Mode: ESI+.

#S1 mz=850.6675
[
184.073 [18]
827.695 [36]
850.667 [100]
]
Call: Lipid: PC O-42:5 (C50H92NO7P, [M+H]+). Observed at 8.2 min.

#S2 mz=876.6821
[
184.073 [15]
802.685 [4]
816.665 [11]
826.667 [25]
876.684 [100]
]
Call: Assigned ions: 826.667 C48H93NO7P+, 184.073 C5H15NO4P+. Level 3: PC O-44:6 | C52H94NO7P | [M+H]+. Observed at 8.3 min.

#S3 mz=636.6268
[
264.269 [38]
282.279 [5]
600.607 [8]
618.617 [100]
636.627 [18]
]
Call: Main product ions: 618.617 C41H80NO2+, 600.607 C41H78NO+, 264.269 C18H34N+. Fragments are those of a ceramide. Mass fits Cer 18:1;O2/23:0, C41H81NO3, as [M+H]+. Observed at 8.7 min.

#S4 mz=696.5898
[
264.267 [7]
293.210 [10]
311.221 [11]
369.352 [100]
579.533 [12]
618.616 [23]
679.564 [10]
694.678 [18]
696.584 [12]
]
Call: Peaks explained: 579.533 C37H71O4+, 369.352 C27H45+, 311.221 C18H31O4+, 293.210 C18H29O3+. C45H78NO4+; most likely C45H74O4 as [M+NH4]+. No structure assigned. Likely class: Steroids and steroid derivatives. Observed at 8.8 min.

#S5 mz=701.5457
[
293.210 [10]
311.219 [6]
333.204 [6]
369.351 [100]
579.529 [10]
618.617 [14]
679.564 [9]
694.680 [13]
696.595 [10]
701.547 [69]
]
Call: C45H74NaO4+; most likely C45H74O4 as [M+Na]+. No structure assigned. Likely class: Steroids and steroid derivatives. This ion alone may not settle the call. Observed at 8.8 min.

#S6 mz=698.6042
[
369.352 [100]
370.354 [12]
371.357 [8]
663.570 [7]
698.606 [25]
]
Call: Main product ions: 663.570 C45H75O3+, 369.352 C27H45+. C45H80NO4+; most likely C45H76O4 as [M+NH4]+. No structure assigned. Likely class: Steroids and steroid derivatives. Observed at 8.8 min.

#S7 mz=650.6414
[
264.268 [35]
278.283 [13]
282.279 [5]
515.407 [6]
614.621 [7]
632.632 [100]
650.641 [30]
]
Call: Fragments: 632.632 C42H82NO2+, 278.283 C19H36N+, 264.268 C18H34N+. Lipid: Cer 42:1;O2 (C42H83NO3, [M+H]+). Observed at 8.8 min.

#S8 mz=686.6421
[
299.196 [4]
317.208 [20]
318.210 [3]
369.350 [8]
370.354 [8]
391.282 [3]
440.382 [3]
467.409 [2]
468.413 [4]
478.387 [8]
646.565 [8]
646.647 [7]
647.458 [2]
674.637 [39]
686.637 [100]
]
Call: [M+Na]+ of Cer 43:1;O2, C43H85NO3. This ion alone may not settle the call. Observed at 9.1 min.

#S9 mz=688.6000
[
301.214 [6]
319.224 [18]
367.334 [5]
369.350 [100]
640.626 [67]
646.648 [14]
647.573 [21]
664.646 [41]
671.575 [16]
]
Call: Main product ions: 671.575 C47H75O2+, 647.573 C45H75O2+, 369.350 C27H45+, 301.214 C20H29O2+. Level 3: CE 20:5 | C47H74O2 | [M+NH4]+. Observed at 9.2 min.

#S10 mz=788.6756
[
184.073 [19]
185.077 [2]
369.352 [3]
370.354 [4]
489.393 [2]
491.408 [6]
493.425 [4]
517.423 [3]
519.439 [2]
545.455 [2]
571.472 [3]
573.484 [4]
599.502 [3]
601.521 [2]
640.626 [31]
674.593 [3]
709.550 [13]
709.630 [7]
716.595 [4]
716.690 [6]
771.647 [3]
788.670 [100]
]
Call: Peaks explained: 716.690 C47H90NO3+, 709.630 C44H85O6+, 640.626 C40H82NO4+, 573.484 C37H65O4+, 493.425 C31H57O4+, 491.408 C31H55O4+. Precursor ion composition C49H90NO6+; no structure assigned. Observed at 9.4 min.

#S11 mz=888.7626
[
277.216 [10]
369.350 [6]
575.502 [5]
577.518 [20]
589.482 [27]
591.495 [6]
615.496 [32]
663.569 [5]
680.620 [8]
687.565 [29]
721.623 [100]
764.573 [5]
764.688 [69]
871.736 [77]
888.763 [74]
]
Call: Assigned ions: 871.736 C55H99O7+, 615.496 C39H67O5+, 589.482 C37H65O5+, 577.518 C37H69O4+. Ion formula C55H102NO7+; adduct and structure open. Likely class: Glycerolipids. Observed at 9.5 min.

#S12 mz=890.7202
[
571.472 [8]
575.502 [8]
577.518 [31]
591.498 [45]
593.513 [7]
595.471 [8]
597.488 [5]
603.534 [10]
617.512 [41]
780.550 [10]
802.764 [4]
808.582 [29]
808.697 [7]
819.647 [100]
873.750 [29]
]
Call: Ion formula probably C57H96NO6+. Observed at 9.6 min.

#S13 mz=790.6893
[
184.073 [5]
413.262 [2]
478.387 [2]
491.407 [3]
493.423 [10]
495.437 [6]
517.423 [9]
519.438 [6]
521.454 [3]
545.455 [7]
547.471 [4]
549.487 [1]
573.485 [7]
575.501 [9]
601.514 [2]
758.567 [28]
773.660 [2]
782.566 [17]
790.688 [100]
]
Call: Fragments: 575.501 C37H67O4+, 573.485 C37H65O4+, 545.455 C35H61O4+, 517.423 C33H57O4+, 495.437 C31H59O4+, 493.423 C31H57O4+. Lipid: TG 46:3 (C49H88O6, [M+NH4]+). Sum composition; the individual chains are not resolved. Observed at 9.7 min.

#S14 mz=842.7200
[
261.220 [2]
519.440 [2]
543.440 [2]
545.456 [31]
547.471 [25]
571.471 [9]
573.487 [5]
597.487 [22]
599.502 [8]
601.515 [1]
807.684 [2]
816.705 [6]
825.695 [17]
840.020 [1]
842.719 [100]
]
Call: [M+NH4]+ of TG 50:5, C53H92O6 (rule-based lipid annotation). Observed at 9.8 min.

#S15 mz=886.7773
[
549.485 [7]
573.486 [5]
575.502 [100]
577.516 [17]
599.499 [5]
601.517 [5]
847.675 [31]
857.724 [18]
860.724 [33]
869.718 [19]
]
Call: Assigned ions: 601.517 C39H69O4+, 599.499 C39H67O4+, 577.516 C37H69O4+, 575.502 C37H67O4+, 573.486 C37H65O4+, 549.485 C35H65O4+. C56H104NO6+; most likely C56H100O6 as [M+NH4]+. No structure assigned. Likely class: Glycerolipids. Observed at 9.8 min.

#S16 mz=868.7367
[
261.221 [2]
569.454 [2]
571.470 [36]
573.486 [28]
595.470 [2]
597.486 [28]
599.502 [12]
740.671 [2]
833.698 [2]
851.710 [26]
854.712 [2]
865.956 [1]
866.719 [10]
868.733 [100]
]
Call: Main product ions: 851.710 C55H95O6+, 833.698 C55H93O5+, 599.502 C39H67O4+, 597.486 C39H65O4+, 573.486 C37H65O4+, 571.470 C37H63O4+. Ion formula C55H98NO6+; adduct and structure open. Likely class: Glycerolipids. Observed at 9.8 min.

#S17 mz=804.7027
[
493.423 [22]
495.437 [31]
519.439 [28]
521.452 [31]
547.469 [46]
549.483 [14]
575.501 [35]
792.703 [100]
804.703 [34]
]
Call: Fragment formulas: 575.501 C37H67O4+, 547.469 C35H63O4+, 519.439 C33H59O4+, 495.437 C31H59O4+. Ion formula C50H94NO6+; adduct and structure open. Likely class: Glycerolipids. Observed at 9.9 min.

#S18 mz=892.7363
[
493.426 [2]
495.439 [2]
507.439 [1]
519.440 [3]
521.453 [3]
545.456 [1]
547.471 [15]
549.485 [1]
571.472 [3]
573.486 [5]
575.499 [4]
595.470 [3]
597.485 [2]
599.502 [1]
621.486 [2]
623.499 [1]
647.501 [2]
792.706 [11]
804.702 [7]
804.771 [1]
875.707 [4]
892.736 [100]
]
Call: Ion formula C57H98NO6+; adduct and structure open. Likely class: Glycerolipids. Observed at 9.9 min.

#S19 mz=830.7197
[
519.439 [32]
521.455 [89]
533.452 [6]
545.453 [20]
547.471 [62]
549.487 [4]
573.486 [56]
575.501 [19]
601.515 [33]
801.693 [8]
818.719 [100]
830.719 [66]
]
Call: Ion formula C52H96NO6+; adduct and structure open. Likely class: Glycerolipids. Observed at 9.9 min.

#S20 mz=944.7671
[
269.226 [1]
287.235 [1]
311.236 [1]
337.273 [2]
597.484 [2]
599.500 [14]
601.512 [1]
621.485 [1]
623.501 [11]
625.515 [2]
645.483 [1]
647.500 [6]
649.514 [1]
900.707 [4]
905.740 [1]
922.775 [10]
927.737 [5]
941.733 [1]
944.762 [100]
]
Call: Peaks explained: 927.737 C61H99O6+, 900.707 C58H94NO6+, 647.500 C43H67O4+, 623.501 C41H67O4+, 599.500 C39H67O4+, 337.273 C21H37O3+. Ion formula C61H102NO6+; adduct and structure open. Likely class: Glycerolipids. Observed at 10.0 min.

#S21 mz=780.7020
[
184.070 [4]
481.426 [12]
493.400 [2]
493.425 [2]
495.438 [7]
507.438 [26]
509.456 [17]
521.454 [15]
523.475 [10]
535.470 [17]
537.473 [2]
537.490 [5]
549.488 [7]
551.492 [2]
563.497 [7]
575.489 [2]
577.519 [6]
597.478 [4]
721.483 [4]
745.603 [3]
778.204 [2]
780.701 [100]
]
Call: Peaks explained: 535.470 C34H63O4+, 523.475 C33H63O4+, 521.454 C33H61O4+, 509.456 C32H61O4+, 507.438 C32H59O4+, 481.426 C30H57O4+. Level 3: TG 45:1 | C48H90O6 | [M+NH4]+. Observed at 10.0 min.

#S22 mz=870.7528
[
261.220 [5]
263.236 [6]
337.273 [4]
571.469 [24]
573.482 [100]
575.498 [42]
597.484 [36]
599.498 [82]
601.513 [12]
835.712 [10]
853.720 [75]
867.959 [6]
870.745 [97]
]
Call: Assigned ions: 835.712 C55H95O5+, 597.484 C39H65O4+, 571.469 C37H63O4+, 337.273 C21H37O3+, 263.236 C18H31O+, 261.220 C18H29O+. Precursor ion composition C55H100NO6+; no structure assigned. Observed at 10.0 min.

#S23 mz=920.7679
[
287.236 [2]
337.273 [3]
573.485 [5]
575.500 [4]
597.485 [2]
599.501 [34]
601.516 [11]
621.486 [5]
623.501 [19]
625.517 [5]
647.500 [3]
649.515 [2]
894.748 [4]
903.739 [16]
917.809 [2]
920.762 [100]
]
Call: Fragment formulas: 903.739 C59H99O6+, 623.501 C41H67O4+, 599.501 C39H67O4+. triacylglycerol; TG 56:8; C59H98O6; [M+NH4]+. Observed at 10.0 min.

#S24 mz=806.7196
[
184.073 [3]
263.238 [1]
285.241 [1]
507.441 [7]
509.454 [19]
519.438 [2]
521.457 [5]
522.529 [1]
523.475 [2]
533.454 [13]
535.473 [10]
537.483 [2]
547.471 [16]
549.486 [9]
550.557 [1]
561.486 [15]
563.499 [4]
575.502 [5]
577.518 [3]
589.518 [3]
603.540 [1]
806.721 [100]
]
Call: Fragment formulas: 561.486 C36H65O4+, 547.471 C35H63O4+, 509.454 C32H61O4+. [M+NH4]+ of TG 47:2, C50H92O6 (rule-based lipid annotation). Observed at 10.1 min.

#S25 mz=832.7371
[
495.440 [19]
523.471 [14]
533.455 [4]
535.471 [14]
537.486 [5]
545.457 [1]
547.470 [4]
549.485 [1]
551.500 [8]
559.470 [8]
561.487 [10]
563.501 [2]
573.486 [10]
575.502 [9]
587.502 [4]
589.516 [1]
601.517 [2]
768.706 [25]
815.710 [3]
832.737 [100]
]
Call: Assigned ions: 768.706 C47H94NO6+, 535.471 C34H63O4+, 523.471 C33H63O4+, 495.440 C31H59O4+. Ion formula C52H98NO6+; adduct and structure open. Likely class: Glycerolipids. Observed at 10.1 min.

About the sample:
Species: Homo sapiens
Material: plasma
Project: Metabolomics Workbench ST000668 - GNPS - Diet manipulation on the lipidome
